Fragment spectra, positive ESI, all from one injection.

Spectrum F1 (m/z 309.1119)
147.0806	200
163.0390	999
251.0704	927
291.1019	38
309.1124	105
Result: Ion C19H17O4+, likely [M+H]+ of C19H16O4; structure open. Likely class: Coumarins and derivatives. Eluted at 137 s.
Peak assignments: 309.1124 precursor; 251.0704 C16H11O3+ (loss of C3H6O); 163.0390 C9H7O3+ (loss of C10H10O); 147.0806 C10H11O+ (loss of C9H6O3)

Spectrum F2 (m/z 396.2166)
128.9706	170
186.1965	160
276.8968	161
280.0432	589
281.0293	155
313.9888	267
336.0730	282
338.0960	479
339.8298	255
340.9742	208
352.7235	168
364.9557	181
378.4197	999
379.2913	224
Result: Unassigned. Eluted at 147 s.

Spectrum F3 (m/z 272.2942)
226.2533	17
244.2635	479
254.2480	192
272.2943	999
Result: Ion formula C17H38NO+; adduct and structure open. Eluted at 433 s.
Peak assignments: 272.2943 precursor; 244.2635 C15H34NO+ (loss of C2H4)

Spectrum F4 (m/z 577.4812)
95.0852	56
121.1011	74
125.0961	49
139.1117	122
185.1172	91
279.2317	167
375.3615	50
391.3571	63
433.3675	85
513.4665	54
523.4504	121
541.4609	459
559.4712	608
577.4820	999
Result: Ion formula C36H65O5+; adduct and structure open. Eluted at 500 s.
Peak assignments: 577.4820 precursor; 559.4712 C36H63O4+ (loss of H2O); 541.4609 C36H61O3+ (loss of 2 H2O); 523.4504 C36H59O2+ (loss of 3 H2O); 513.4665 C35H61O2+ (loss of CH2O2 + H2O); 433.3675 C28H49O3+ (loss of C8H16O2); 391.3571 C26H47O2+ (loss of C10H18O3); 375.3615 C26H47O+; 279.2317 C18H31O2+; 185.1172 C10H17O3+; 139.1117 C9H15O+; 125.0961 C8H13O+; 121.1011 C9H13+; 95.0852 C7H11+

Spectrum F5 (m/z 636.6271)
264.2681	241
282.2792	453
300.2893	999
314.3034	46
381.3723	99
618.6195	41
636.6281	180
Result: Ion formula C41H82NO3+; adduct and structure open. Likely class: Sphingolipids. Eluted at 1485 s.
Peak assignments: 636.6281 precursor; 618.6195 C41H80NO2+ (loss of H2O); 381.3723 C25H49O2+; 300.2893 C18H38NO2+; 282.2792 C18H36NO+; 264.2681 C18H34N+

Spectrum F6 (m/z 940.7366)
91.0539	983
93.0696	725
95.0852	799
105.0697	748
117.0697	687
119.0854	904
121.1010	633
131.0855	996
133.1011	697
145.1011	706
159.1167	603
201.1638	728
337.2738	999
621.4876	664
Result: Level 3: TG 58:12 | C61H94O6 | [M+NH4]+. Eluted at 1532 s.
Peak assignments: 621.4876 C41H65O4+; 337.2738 C21H37O3+; 201.1638 C15H21+; 159.1167 C12H15+; 145.1011 C11H13+; 133.1011 C10H13+; 131.0855 C10H11+; 121.1010 C9H13+; 119.0854 C9H11+; 117.0697 C9H9+; 105.0697 C8H9+; 95.0852 C7H11+; 93.0696 C7H9+; 91.0539 C7H7+

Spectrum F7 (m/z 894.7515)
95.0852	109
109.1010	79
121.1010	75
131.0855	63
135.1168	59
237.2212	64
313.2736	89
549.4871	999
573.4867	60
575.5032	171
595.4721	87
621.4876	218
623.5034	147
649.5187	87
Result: Level 3: TG 54:7 | C57H96O6 | [M+NH4]+. Eluted at 1602 s.
Peak assignments: 649.5187 C43H69O4+; 623.5034 C41H67O4+; 621.4876 C41H65O4+; 595.4721 C39H63O4+; 575.5032 C37H67O4+; 573.4867 C37H65O4+; 549.4871 C35H65O4+; 313.2736 C19H37O3+; 237.2212 C16H29O+; 135.1168 C10H15+; 131.0855 C10H11+; 121.1010 C9H13+; 109.1010 C8H13+; 95.0852 C7H11+

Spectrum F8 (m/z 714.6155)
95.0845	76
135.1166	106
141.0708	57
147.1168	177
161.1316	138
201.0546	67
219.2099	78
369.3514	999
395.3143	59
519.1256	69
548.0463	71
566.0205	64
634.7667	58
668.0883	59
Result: [M+NH4]+ of CE 22:6, C49H76O2 (rule-based lipid annotation). Eluted at 1662 s.
Peak assignments: 369.3514 C27H45+; 219.2099 C16H27+; 161.1316 C12H17+; 147.1168 C11H15+; 135.1166 C10H15+; 95.0845 C7H11+

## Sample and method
Source: Homo sapiens
Material: plasma
Method: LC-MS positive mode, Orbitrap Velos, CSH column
Extract: modified Folch chloroform/methanol
Dataset: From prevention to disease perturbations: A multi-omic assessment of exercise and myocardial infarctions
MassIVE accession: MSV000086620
